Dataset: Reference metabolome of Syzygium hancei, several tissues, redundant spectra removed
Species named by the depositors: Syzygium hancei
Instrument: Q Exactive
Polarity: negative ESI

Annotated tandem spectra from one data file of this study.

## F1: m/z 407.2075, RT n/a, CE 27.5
61.9884 70
71.0503 14 C4H7O-
85.0296 80 C4H5O2-
123.0453 50 C7H7O2-
125.0245 39 C6H5O3-
345.1703 37
345.2076 15 C21H29O4-
347.1864 100 C20H27O5-
348.1897 17
389.1965 16
-> Composition C22H31O7-; not identified further. Estimated probability 1.00.

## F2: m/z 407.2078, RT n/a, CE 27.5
57.0345 24 C3H5O-
85.0296 93 C4H5O2-
123.0453 58 C7H7O2-
125.0246 74 C6H5O3-
127.1131 68 C8H15O-
221.1549 21 C14H21O2-
319.1914 20 C19H27O4-
345.2072 23 C21H29O4-
347.1867 100 C20H27O5-
389.1978 19 C22H29O6-
-> Composition C22H31O7-; not identified further. Estimated probability 1.00.

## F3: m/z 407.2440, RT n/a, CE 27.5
59.0138 4 C2H3O2-
71.0502 9 C4H7O-
85.0296 4 C4H5O2-
95.0503 19 C6H7O-
97.0296 5 C5H5O2-
125.0244 4 C6H5O3-
139.0402 57 C7H7O3-
319.1914 10 C19H27O4-
347.1873 4 C20H27O5-
407.2442 100 C23H35O6- precursor
-> Likely formula C23H36O6 ([M-H]-, ion C23H35O6-). Estimated probability 0.98.

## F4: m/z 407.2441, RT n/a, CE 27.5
71.0502 8 C4H7O-
95.0503 12 C6H7O-
97.0296 5 C5H5O2-
99.0816 11 C6H11O-
129.0923 9 C7H13O2-
139.0402 52 C7H7O3-
233.1548 7 C15H21O2-
277.1441 3 C16H21O4-
319.1917 5 C19H27O4-
407.2437 100 C23H35O6- precursor
-> Likely formula C23H36O6 ([M-H]-, ion C23H35O6-). Estimated probability 0.96.

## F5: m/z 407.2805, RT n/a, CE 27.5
99.0453 4 C5H7O2-
127.0402 6 C6H7O3-
151.0403 4 C8H7O3-
279.2326 5 C18H31O2-
347.2587 6
351.2538 5 C21H35O4-
361.2744 6
389.2698 25 C24H37O4-
390.2731 4
407.2803 100 C24H39O5- precursor
-> Composition C24H39O5-; not identified further. Estimated probability 1.00.

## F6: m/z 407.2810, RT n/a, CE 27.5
57.0344 3 C3H5O-
59.0139 2 C2H3O2-
79.0189 3 C5H3O-
85.0660 6 C5H9O-
109.0660 7 C7H9O-
111.0452 8 C6H7O2-
135.0455 3 C8H7O2-
153.0559 37 C8H9O3-
363.2908 5 C23H39O3-
407.2799 100 C24H39O5- precursor
-> Composition C24H39O5-; not identified further. Estimated probability 0.98.

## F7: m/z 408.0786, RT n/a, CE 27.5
59.0138 73 C2H3O2-
61.9883 22
117.0558 100 C5H9O3-
149.0245 21 C8H5O3-
150.0322 41 C8H6O3-•
165.0557 59 C9H9O3-
169.0142 19 C7H5O5-
300.9995 18
345.0827 81
361.1294 24
-> Formula only (level 4): ion C14H18NO13-; adduct uncertain.

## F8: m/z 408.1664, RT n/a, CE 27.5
59.0137 3
61.9883 100
71.0502 7 C4H7O-
81.0346 8 C5H5O-
123.0452 8 C7H7O2-
125.0246 10 C6H5O3-
345.1705 45
346.1737 6
348.1903 3
365.2338 4
-> Tentative composition C20H26NO8-. Estimated probability 0.70.
